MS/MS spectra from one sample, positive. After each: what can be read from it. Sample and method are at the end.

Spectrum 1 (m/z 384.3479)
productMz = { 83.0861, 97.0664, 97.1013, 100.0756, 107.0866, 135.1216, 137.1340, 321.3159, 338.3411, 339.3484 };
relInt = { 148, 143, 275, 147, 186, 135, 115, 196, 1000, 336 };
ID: The ion is C23H46NO3+. (p = 0.97). Elutes at 11.6 min.
Peak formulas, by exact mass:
  338.3411 = C22H44NO+
  321.3159 = C22H41O+
  107.0866 = C8H11+
  100.0756 = C5H10NO+
  97.1013 = C7H13+
  83.0861 = C6H11+

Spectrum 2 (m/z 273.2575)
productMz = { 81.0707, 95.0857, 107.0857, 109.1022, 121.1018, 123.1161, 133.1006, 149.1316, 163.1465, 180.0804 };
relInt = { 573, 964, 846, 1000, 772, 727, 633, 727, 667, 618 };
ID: The ion is C20H33+. (p = 1.00). Elutes at 10.9 min.
Peak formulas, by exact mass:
  149.1316 = C11H17+
  133.1006 = C10H13+
  123.1161 = C9H15+
  121.1018 = C9H13+
  109.1022 = C8H13+
  107.0857 = C8H11+
  95.0857 = C7H11+
  81.0707 = C6H9+

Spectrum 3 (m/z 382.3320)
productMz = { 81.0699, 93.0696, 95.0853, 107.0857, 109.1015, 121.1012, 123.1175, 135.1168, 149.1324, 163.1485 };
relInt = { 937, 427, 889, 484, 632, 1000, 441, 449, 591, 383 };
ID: Best ion formula, uncertain: C23H44NO3+. (p = 0.76). Elutes at 10.5 min.
Peak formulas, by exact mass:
  163.1485 = C12H19+
  149.1324 = C11H17+
  135.1168 = C10H15+
  123.1175 = C9H15+
  121.1012 = C9H13+
  109.1015 = C8H13+
  107.0857 = C8H11+
  95.0853 = C7H11+
  93.0696 = C7H9+
  81.0699 = C6H9+

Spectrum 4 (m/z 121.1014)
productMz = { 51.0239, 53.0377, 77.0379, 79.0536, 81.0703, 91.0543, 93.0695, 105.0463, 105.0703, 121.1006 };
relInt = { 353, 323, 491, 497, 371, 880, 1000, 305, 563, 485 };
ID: The ion is C9H13+. (p = 0.97). Elutes at 10.6 min.
Peak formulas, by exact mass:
  121.1006 = C9H13+ (precursor)
  105.0703 = C8H9+
  93.0695 = C7H9+
  91.0543 = C7H7+
  81.0703 = C6H9+
  79.0536 = C6H7+
  77.0379 = C6H5+
  53.0377 = C4H5+
  51.0239 = C4H3+

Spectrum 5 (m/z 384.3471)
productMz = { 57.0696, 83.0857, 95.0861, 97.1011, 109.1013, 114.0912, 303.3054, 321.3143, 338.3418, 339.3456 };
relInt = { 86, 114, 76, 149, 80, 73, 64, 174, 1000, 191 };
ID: Likely formula C23H45NO3 ([M+H]+, ion C23H46NO3+). (p = 0.99). Elutes at 11.0 min.
Peak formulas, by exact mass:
  338.3418 = C22H44NO+
  321.3143 = C22H41O+
  303.3054 = C22H39+
  114.0912 = C6H12NO+
  109.1013 = C8H13+
  97.1011 = C7H13+
  95.0861 = C7H11+
  83.0857 = C6H11+
  57.0696 = C4H9+

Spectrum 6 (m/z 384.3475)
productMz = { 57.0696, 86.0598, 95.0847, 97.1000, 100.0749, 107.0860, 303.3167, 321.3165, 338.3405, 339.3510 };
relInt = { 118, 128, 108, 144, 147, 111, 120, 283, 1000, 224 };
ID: The ion is C23H46NO3+. (p = 0.99). Elutes at 11.4 min.
Peak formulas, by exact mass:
  338.3405 = C22H44NO+
  321.3165 = C22H41O+
  107.0860 = C8H11+
  100.0749 = C5H10NO+
  95.0847 = C7H11+
  86.0598 = C4H8NO+
  57.0696 = C4H9+

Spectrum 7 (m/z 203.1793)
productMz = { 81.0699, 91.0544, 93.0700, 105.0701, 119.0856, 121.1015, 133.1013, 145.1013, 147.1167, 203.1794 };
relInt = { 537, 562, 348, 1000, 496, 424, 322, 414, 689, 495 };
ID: The ion is C15H23+. (p = 1.00). Elutes at 10.4 min.
Peak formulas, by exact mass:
  203.1794 = C15H23+ (precursor)
  147.1167 = C11H15+
  145.1013 = C11H13+
  133.1013 = C10H13+
  121.1015 = C9H13+
  119.0856 = C9H11+
  105.0701 = C8H9+
  93.0700 = C7H9+
  91.0544 = C7H7+
  81.0699 = C6H9+

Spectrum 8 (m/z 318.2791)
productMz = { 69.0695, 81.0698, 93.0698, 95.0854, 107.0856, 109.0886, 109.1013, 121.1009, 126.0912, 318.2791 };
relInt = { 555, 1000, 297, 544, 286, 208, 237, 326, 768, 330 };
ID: The ion is C21H36NO+. (p = 0.97). Elutes at 10.5 min.
Peak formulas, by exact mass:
  318.2791 = C21H36NO+ (precursor)
  126.0912 = C7H12NO+
  121.1009 = C9H13+
  109.1013 = C8H13+
  107.0856 = C8H11+
  95.0854 = C7H11+
  93.0698 = C7H9+
  81.0698 = C6H9+
  69.0695 = C5H9+

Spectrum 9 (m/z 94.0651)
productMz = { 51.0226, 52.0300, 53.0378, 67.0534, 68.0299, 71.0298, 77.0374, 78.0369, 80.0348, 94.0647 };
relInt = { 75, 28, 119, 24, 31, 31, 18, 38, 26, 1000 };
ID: The ion is C6H8N+. (p = 0.99). Elutes at 10.9 min.
Peak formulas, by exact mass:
  94.0647 = C6H8N+ (precursor)
  67.0534 = C5H7+
  53.0378 = C4H5+
  51.0226 = C4H3+

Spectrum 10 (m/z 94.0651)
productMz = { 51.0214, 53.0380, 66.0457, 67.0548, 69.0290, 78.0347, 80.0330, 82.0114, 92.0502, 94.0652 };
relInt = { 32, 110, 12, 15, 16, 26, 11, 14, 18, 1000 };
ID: The ion is C6H8N+. Likely class: Pyridines and derivatives. (p = 1.00). Elutes at 11.8 min.
Peak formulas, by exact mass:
  78.0347 = C5H4N+
  67.0548 = C5H7+
  53.0380 = C4H5+

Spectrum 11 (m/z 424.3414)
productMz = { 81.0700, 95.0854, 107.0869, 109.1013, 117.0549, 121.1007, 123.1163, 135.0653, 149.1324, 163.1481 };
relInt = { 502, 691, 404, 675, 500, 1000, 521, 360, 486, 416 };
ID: Likely formula C25H42O4 ([M+NH4]+, ion C25H46NO4+). Likely class: Prenol lipids. (p = 0.94). Elutes at 10.9 min.
Peak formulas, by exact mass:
  163.1481 = C12H19+
  149.1324 = C11H17+
  135.0653 = C5H11O4+
  123.1163 = C9H15+
  121.1007 = C9H13+
  117.0549 = C5H9O3+
  109.1013 = C8H13+
  95.0854 = C7H11+
  81.0700 = C6H9+

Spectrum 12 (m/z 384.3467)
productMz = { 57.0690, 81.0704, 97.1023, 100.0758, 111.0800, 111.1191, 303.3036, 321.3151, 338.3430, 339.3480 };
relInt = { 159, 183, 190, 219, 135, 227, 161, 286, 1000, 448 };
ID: The ion is C23H46NO3+. (p = 1.00). Elutes at 12.0 min.
Peak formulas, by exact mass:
  338.3430 = C22H44NO+
  321.3151 = C22H41O+
  303.3036 = C22H39+
  111.0800 = C7H11O+
  100.0758 = C5H10NO+
  81.0704 = C6H9+
  57.0690 = C4H9+

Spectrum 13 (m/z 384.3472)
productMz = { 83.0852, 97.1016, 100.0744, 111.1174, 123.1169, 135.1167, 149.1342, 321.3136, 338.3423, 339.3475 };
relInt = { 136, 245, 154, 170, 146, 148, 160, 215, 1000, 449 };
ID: The ion is C23H46NO3+. (p = 0.99). Elutes at 11.8 min.
Peak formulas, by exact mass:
  338.3423 = C22H44NO+
  321.3136 = C22H41O+
  135.1167 = C10H15+
  123.1169 = C9H15+
  111.1174 = C8H15+
  97.1016 = C7H13+
  83.0852 = C6H11+

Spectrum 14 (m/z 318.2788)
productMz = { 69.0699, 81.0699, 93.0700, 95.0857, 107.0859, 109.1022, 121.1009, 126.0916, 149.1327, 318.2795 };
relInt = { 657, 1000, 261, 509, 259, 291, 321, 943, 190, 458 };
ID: The ion is C21H36NO+. (p = 0.97). Elutes at 10.5 min.
Peak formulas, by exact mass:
  318.2795 = C21H36NO+ (precursor)
  149.1327 = C11H17+
  126.0916 = C7H12NO+
  121.1009 = C9H13+
  109.1022 = C8H13+
  107.0859 = C8H11+
  95.0857 = C7H11+
  93.0700 = C7H9+
  81.0699 = C6H9+
  69.0699 = C5H9+

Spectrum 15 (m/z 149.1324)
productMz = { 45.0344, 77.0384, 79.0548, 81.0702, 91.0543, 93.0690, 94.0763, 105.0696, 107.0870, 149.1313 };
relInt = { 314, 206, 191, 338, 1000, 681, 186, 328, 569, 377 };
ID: The ion is C11H17+. (p = 1.00). Elutes at 10.7 min.
Peak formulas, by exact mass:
  149.1313 = C11H17+ (precursor)
  105.0696 = C8H9+
  93.0690 = C7H9+
  91.0543 = C7H7+
  81.0702 = C6H9+
  79.0548 = C6H7+
  77.0384 = C6H5+

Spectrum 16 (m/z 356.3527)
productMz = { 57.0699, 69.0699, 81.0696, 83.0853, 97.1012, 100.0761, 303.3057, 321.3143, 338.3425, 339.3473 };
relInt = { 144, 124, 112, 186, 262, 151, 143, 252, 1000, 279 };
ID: Likely formula C22H45NO2 ([M+H]+, ion C22H46NO2+). Likely class: Fatty Acyls. (p = 0.87). Elutes at 10.5 min.
Peak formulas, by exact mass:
  338.3425 = C22H44NO+
  321.3143 = C22H41O+
  303.3057 = C22H39+
  100.0761 = C5H10NO+
  97.1012 = C7H13+
  83.0853 = C6H11+
  81.0696 = C6H9+
  69.0699 = C5H9+
  57.0699 = C4H9+

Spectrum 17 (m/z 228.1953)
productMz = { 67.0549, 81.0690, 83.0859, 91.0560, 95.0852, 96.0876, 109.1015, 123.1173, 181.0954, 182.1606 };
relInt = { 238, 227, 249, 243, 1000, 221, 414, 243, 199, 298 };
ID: The ion is C13H26NO2+. (p = 0.99). Elutes at 11.8 min.
Peak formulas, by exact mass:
  123.1173 = C9H15+
  109.1015 = C8H13+
  95.0852 = C7H11+
  83.0859 = C6H11+
  81.0690 = C6H9+
  67.0549 = C5H7+

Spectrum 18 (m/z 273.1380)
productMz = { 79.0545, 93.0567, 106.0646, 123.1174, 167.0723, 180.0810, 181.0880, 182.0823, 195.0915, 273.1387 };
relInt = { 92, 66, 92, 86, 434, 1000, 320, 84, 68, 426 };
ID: Likely formula C19H16N2 ([M+H]+, ion C19H17N2+). (p = 0.83). Elutes at 12.0 min.
Peak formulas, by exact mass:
  273.1387 = C19H17N2+ (precursor)
  195.0915 = C13H11N2+
  181.0880 = C13H11N+•
  180.0810 = C13H10N+
  167.0723 = C12H9N+•
  106.0646 = C7H8N+
  79.0545 = C6H7+

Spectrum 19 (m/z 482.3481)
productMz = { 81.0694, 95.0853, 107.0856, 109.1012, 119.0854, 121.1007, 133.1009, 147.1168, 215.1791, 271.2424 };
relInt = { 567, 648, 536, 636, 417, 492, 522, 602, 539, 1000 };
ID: Likely formula C27H44O6 ([M+NH4]+, ion C27H48NO6+). Likely class: Prenol lipids. (p = 0.95). Elutes at 10.5 min.
Peak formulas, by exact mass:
  271.2424 = C20H31+
  215.1791 = C16H23+
  147.1168 = C11H15+
  133.1009 = C10H13+
  121.1007 = C9H13+
  119.0854 = C9H11+
  109.1012 = C8H13+
  107.0856 = C8H11+
  95.0853 = C7H11+
  81.0694 = C6H9+

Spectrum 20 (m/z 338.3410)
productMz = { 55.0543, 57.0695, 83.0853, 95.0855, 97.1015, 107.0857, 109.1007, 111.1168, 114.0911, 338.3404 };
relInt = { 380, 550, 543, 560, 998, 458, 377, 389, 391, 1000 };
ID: The ion is C22H44NO+. Likely class: Fatty Acyls. (p = 1.00). Elutes at 11.0 min.
Peak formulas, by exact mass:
  338.3404 = C22H44NO+ (precursor)
  114.0911 = C6H12NO+
  111.1168 = C8H15+
  109.1007 = C8H13+
  107.0857 = C8H11+
  97.1015 = C7H13+
  95.0855 = C7H11+
  83.0853 = C6H11+
  57.0695 = C4H9+
  55.0543 = C4H7+

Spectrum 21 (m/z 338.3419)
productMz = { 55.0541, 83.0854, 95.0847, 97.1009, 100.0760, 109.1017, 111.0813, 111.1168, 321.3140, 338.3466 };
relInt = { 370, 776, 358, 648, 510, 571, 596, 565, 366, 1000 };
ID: Level 3: C22H43NO | [M+H]+ | FA 22:1 amide or isomer. (fatty acid amide). Elutes at 11.0 min.
Peak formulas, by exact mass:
  321.3140 = C22H41O+
  111.1168 = C8H15+
  111.0813 = C7H11O+
  109.1017 = C8H13+
  100.0760 = C5H10NO+
  97.1009 = C7H13+
  95.0847 = C7H11+
  83.0854 = C6H11+
  55.0541 = C4H7+

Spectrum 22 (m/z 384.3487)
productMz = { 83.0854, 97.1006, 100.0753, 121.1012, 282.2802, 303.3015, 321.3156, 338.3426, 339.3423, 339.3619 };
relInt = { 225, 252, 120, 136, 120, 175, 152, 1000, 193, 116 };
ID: Likely formula C23H45NO3 ([M+H]+, ion C23H46NO3+). (p = 0.92). Elutes at 12.0 min.
Peak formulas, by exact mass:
  338.3426 = C22H44NO+
  321.3156 = C22H41O+
  282.2802 = C18H36NO+
  121.1012 = C9H13+
  100.0753 = C5H10NO+
  97.1006 = C7H13+
  83.0854 = C6H11+
Possible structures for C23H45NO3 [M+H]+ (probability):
  23-amino-23-oxotricosanoic acid, NC(=O)CCCCCCCCCCCCCCCCCCCCCC(=O)O, p=0.14
  not listed, p=0.86

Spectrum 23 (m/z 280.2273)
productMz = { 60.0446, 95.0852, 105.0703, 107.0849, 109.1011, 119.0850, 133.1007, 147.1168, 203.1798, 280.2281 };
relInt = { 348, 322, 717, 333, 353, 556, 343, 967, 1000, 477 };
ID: The ion is C17H30NO2+. (p = 1.00). Elutes at 11.1 min.
Peak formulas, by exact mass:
  280.2281 = C17H30NO2+ (precursor)
  203.1798 = C15H23+
  147.1168 = C11H15+
  133.1007 = C10H13+
  119.0850 = C9H11+
  109.1011 = C8H13+
  107.0849 = C8H11+
  105.0703 = C8H9+
  95.0852 = C7H11+
  60.0446 = C2H6NO+

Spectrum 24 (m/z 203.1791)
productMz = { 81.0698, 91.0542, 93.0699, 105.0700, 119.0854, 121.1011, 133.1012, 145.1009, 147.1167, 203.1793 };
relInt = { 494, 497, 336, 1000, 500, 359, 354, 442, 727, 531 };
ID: The ion is C15H23+. (p = 1.00). Elutes at 10.4 min.
Peak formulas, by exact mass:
  203.1793 = C15H23+ (precursor)
  147.1167 = C11H15+
  145.1009 = C11H13+
  133.1012 = C10H13+
  121.1011 = C9H13+
  119.0854 = C9H11+
  105.0700 = C8H9+
  93.0699 = C7H9+
  91.0542 = C7H7+
  81.0698 = C6H9+

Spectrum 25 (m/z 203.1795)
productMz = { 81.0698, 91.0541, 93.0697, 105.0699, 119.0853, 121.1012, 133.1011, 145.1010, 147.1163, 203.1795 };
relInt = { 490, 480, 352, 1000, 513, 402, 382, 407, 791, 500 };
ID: The ion is C15H23+. (p = 1.00). Elutes at 10.4 min.
Peak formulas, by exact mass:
  203.1795 = C15H23+ (precursor)
  147.1163 = C11H15+
  145.1010 = C11H13+
  133.1011 = C10H13+
  121.1012 = C9H13+
  119.0853 = C9H11+
  105.0699 = C8H9+
  93.0697 = C7H9+
  91.0541 = C7H7+
  81.0698 = C6H9+

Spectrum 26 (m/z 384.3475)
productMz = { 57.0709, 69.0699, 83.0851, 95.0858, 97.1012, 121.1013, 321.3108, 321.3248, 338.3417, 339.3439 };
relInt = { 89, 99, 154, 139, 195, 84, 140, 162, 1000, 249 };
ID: Likely formula C23H45NO3 ([M+H]+, ion C23H46NO3+). (p = 0.98). Elutes at 11.2 min.
Peak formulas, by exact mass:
  338.3417 = C22H44NO+
  121.1013 = C9H13+
  97.1012 = C7H13+
  95.0858 = C7H11+
  83.0851 = C6H11+
  69.0699 = C5H9+

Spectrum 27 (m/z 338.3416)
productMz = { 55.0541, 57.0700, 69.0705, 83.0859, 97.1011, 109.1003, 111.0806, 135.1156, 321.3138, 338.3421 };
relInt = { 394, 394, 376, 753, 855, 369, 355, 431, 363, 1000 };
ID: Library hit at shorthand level: FA 22:1 amide | C22H43NO | [M+H]+. Elutes at 10.5 min.
Peak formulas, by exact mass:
  338.3421 = C22H44NO+ (precursor)
  321.3138 = C22H41O+
  111.0806 = C7H11O+
  109.1003 = C8H13+
  97.1011 = C7H13+
  83.0859 = C6H11+
  69.0705 = C5H9+
  57.0700 = C4H9+
  55.0541 = C4H7+

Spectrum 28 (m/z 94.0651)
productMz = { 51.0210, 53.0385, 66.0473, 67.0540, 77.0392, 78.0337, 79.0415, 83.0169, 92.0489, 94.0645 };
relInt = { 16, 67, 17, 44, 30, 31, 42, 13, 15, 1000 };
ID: The ion is C6H8N+. (p = 1.00). Elutes at 11.0 min.
Peak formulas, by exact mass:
  94.0645 = C6H8N+ (precursor)
  79.0415 = C5H5N+•
  78.0337 = C5H4N+
  77.0392 = C6H5+
  67.0540 = C5H7+
  53.0385 = C4H5+

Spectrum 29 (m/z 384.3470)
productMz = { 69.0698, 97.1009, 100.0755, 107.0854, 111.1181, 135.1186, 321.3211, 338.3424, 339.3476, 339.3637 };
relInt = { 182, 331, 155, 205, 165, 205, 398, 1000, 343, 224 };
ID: The ion is C23H46NO3+. (p = 0.99). Elutes at 11.8 min.
Peak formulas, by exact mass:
  338.3424 = C22H44NO+
  107.0854 = C8H11+
  100.0755 = C5H10NO+
  97.1009 = C7H13+
  69.0698 = C5H9+

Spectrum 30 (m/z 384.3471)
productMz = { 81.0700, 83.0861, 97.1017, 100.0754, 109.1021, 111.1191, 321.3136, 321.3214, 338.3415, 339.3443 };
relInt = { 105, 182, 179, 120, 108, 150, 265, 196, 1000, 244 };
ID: The ion is C23H46NO3+. (p = 1.00). Elutes at 11.4 min.
Peak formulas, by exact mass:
  338.3415 = C22H44NO+
  321.3136 = C22H41O+
  109.1021 = C8H13+
  100.0754 = C5H10NO+
  97.1017 = C7H13+
  83.0861 = C6H11+
  81.0700 = C6H9+

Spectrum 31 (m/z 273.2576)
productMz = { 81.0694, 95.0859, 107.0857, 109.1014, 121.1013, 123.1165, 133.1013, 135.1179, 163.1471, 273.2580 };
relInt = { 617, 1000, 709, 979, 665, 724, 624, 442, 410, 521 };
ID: The ion is C20H33+. (p = 1.00). Elutes at 10.9 min.
Peak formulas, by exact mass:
  273.2580 = C20H33+ (precursor)
  133.1013 = C10H13+
  123.1165 = C9H15+
  121.1013 = C9H13+
  109.1014 = C8H13+
  107.0857 = C8H11+
  95.0859 = C7H11+
  81.0694 = C6H9+

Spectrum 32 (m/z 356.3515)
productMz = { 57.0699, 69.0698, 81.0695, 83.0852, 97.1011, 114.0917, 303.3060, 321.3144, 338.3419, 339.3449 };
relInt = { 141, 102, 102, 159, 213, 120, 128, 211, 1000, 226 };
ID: The ion is C22H46NO2+. Likely class: Fatty Acyls. (p = 1.00). Elutes at 10.5 min.
Peak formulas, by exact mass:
  338.3419 = C22H44NO+
  321.3144 = C22H41O+
  303.3060 = C22H39+
  114.0917 = C6H12NO+
  97.1011 = C7H13+
  83.0852 = C6H11+
  81.0695 = C6H9+
  69.0698 = C5H9+
  57.0699 = C4H9+

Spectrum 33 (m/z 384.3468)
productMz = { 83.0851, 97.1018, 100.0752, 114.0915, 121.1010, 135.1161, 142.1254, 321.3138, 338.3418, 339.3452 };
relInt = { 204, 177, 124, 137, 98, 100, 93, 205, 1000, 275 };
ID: Likely formula C23H45NO3 ([M+H]+, ion C23H46NO3+). (p = 0.99). Elutes at 11.2 min.
Peak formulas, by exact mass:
  338.3418 = C22H44NO+
  321.3138 = C22H41O+
  135.1161 = C10H15+
  121.1010 = C9H13+
  114.0915 = C6H12NO+
  100.0752 = C5H10NO+
  97.1018 = C7H13+
  83.0851 = C6H11+

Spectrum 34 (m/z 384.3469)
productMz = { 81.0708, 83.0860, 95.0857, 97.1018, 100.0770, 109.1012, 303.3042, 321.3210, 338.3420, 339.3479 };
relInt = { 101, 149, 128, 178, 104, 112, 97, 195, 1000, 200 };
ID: Likely formula C23H45NO3 ([M+H]+, ion C23H46NO3+). (p = 0.98). Elutes at 11.2 min.
Peak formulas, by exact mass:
  338.3420 = C22H44NO+
  303.3042 = C22H39+
  109.1012 = C8H13+
  97.1018 = C7H13+
  95.0857 = C7H11+
  83.0860 = C6H11+
  81.0708 = C6H9+

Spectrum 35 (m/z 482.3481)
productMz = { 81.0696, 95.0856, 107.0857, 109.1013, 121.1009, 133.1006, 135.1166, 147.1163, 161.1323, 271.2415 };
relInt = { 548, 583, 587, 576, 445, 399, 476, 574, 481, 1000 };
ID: Likely formula C27H44O6 ([M+NH4]+, ion C27H48NO6+). Likely class: Prenol lipids. (p = 0.95). Elutes at 10.5 min.
Peak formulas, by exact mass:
  271.2415 = C20H31+
  161.1323 = C12H17+
  147.1163 = C11H15+
  135.1166 = C10H15+
  133.1006 = C10H13+
  121.1009 = C9H13+
  109.1013 = C8H13+
  107.0857 = C8H11+
  95.0856 = C7H11+
  81.0696 = C6H9+

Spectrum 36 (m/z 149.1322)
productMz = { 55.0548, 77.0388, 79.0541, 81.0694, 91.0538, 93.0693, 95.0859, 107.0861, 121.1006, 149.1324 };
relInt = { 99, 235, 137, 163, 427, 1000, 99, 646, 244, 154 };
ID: The ion is C11H17+. (p = 1.00). Elutes at 10.7 min.
Peak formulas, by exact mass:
  149.1324 = C11H17+ (precursor)
  121.1006 = C9H13+
  107.0861 = C8H11+
  95.0859 = C7H11+
  93.0693 = C7H9+
  91.0538 = C7H7+
  81.0694 = C6H9+
  79.0541 = C6H7+
  77.0388 = C6H5+
  55.0548 = C4H7+

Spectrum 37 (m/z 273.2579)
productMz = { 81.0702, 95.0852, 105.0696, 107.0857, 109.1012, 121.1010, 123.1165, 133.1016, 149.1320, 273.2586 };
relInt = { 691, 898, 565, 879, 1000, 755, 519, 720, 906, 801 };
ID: The ion is C20H33+. (p = 1.00). Elutes at 10.9 min.
Peak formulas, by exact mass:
  273.2586 = C20H33+ (precursor)
  149.1320 = C11H17+
  133.1016 = C10H13+
  123.1165 = C9H15+
  121.1010 = C9H13+
  109.1012 = C8H13+
  107.0857 = C8H11+
  105.0696 = C8H9+
  95.0852 = C7H11+
  81.0702 = C6H9+

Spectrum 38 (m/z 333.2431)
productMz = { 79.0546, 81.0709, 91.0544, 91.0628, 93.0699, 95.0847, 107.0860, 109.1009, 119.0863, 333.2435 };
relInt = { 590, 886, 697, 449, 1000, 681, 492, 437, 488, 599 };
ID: The ion is C21H33O3+. (p = 1.00). Elutes at 11.1 min.
Peak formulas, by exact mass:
  333.2435 = C21H33O3+ (precursor)
  119.0863 = C9H11+
  109.1009 = C8H13+
  107.0860 = C8H11+
  95.0847 = C7H11+
  93.0699 = C7H9+
  91.0544 = C7H7+
  81.0709 = C6H9+
  79.0546 = C6H7+

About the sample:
Source: Dictyotales
Acquired on: UHPLC-ESI-MS qTof
Preparation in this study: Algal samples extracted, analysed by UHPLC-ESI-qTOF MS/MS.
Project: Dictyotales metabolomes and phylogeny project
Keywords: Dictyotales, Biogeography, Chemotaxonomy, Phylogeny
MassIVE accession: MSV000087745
